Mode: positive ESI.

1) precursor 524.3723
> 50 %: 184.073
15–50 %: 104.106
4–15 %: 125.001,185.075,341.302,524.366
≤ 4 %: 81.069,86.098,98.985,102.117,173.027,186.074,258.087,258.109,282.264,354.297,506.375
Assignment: [M+H]+ of LPC 18:0, C26H54NO7P (rule-based lipid annotation). RT 7.5 min.
Peak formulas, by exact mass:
- m/z 524.366 C26H55NO7P+ (precursor)
- m/z 341.302 C21H41O3+
- m/z 104.106 C5H14NO+

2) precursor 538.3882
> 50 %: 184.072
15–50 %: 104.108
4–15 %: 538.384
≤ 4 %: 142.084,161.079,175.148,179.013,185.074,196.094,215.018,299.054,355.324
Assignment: Level 3: LPC 19:0 | C27H56NO7P | [M+H]+. RT 7.8 min.

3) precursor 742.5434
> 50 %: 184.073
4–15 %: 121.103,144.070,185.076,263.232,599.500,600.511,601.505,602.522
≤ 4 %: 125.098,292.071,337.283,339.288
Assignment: Ion formula probably C41H77NO8P+. RT 7.9 min.
Peak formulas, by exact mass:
- m/z 602.522 C35H73NO4P+
- m/z 600.511 C35H71NO4P+
- m/z 599.500 C39H67O4+

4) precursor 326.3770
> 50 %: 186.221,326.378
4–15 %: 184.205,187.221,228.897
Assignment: [M]+ of C22H48N: Didecyl-dimethylammonium, CCCCCCCCCC[N+](C)(C)CCCCCCCCCC, or an isomer much like it. Class: Organonitrogen compounds. RT 8.4 min.
Peak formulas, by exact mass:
- m/z 326.378 C22H48N+ (precursor)
- m/z 186.221 C12H28N+
- m/z 184.205 C12H26N+
Structure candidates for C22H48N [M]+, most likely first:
- Didecyl-dimethylammonium, CCCCCCCCCC[N+](C)(C)CCCCCCCCCC, p=0.48
- not listed, p=0.52

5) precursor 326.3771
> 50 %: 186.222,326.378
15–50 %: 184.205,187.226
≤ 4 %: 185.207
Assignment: [M]+ of C22H48N: Didecyl-dimethylammonium, CCCCCCCCCC[N+](C)(C)CCCCCCCCCC, or an isomer much like it. Class: Organonitrogen compounds. RT 8.5 min.
Peak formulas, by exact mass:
- m/z 326.378 C22H48N+ (precursor)
- m/z 186.222 C12H28N+
- m/z 184.205 C12H26N+
Structure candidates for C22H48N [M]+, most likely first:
- Didecyl-dimethylammonium, CCCCCCCCCC[N+](C)(C)CCCCCCCCCC, p=0.48
- not listed, p=0.52

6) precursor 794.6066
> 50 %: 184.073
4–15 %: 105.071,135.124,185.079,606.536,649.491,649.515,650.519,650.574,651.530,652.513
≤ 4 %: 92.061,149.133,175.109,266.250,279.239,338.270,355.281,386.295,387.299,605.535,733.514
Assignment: ether phosphatidylcholine; PC O-38:5; C46H84NO7P; [M+H]+. Sum composition; the individual chains are not resolved. RT 8.6 min.
Peak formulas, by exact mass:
- m/z 649.491 C39H70O5P+

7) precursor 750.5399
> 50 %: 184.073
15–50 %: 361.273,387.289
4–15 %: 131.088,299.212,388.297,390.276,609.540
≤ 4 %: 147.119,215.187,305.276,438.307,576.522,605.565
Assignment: Composition C43H77NO7P+; not identified further. Class: Glycerophospholipids. RT 9.0 min.
Peak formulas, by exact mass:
- m/z 387.289 C25H39O3+
- m/z 361.273 C23H37O3+

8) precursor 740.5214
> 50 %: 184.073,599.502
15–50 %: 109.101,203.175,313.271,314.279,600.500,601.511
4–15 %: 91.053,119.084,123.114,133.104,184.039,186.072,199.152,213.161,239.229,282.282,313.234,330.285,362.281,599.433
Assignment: Composition C41H75NO8P+; not identified further. Class: Glycerophospholipids. RT 9.4 min.
Peak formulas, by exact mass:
- m/z 599.502 C39H67O4+
- m/z 313.271 C19H37O3+
- m/z 313.234 C18H33O4+
- m/z 184.039 C11H6NO2+
- m/z 109.101 C8H13+
- m/z 91.053 C7H7+

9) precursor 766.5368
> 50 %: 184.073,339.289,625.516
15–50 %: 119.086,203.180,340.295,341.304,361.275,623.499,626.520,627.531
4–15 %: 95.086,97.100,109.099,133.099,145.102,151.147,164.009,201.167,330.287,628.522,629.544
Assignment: Composition C43H77NO8P+; not identified further. Class: Glycerophospholipids. RT 9.6 min.
Peak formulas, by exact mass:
- m/z 629.544 C41H73O4+
- m/z 627.531 C41H71O4+
- m/z 625.516 C41H69O4+
- m/z 341.304 C21H41O3+
- m/z 339.289 C21H39O3+
- m/z 151.147 C11H19+
- m/z 145.102 C11H13+
- m/z 97.100 C7H13+
- m/z 95.086 C7H11+

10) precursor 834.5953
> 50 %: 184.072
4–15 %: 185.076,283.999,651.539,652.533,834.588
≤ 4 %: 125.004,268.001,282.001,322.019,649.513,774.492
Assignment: PC 40:6, C48H84NO8P, [M+H]+; phosphatidylcholine by its class-specific fragments. RT 9.6 min.

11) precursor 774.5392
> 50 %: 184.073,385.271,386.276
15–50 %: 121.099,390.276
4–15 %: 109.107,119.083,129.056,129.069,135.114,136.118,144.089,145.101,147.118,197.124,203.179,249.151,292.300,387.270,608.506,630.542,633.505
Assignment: Composition C45H77NO7P+; not identified further. Class: Glycerophospholipids. RT 10.0 min.
Peak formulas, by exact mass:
- m/z 630.542 C40H72NO4+
- m/z 292.300 C20H38N+
- m/z 203.179 C15H23+
- m/z 145.101 C11H13+
- m/z 129.069 C10H9+

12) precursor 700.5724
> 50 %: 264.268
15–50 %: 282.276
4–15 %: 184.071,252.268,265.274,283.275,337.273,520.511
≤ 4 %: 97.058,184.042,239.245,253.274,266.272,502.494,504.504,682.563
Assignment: HexCer 18:1;O2/16:0, C40H77NO8, [M+H]+; hexosylceramide by its class-specific fragments. Double-bond positions are not determined. RT 10.6 min.
Peak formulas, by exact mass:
- m/z 337.273 C21H37O3+
- m/z 264.268 C18H34N+
- m/z 252.268 C17H34N+

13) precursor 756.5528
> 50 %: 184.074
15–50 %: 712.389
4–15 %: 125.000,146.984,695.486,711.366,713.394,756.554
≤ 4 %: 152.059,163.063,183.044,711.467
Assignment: C42H79NO8P+; most likely C42H78NO8P as [M+H]+. No structure assigned. Class: Glycerophospholipids. RT 10.6 min.
Peak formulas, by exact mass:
- m/z 756.554 C42H79NO8P+ (precursor)
- m/z 146.984 C4H4O4P+
- m/z 125.000 C2H6O4P+

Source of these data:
Source: Mus musculus
Acquired on: maXis
Extract: methanol-water (7:3)
Material: esophagus
Treatment: vehicle gavage
Method: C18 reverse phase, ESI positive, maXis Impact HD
Health: healthy
Background: antibiotic treated (ampicillin, vancomycin, neomycin, metronidazole)
Data set: Antibiotic Mice All Tissue
Tags: Antibiotics, Bile Acids, Mice tissue
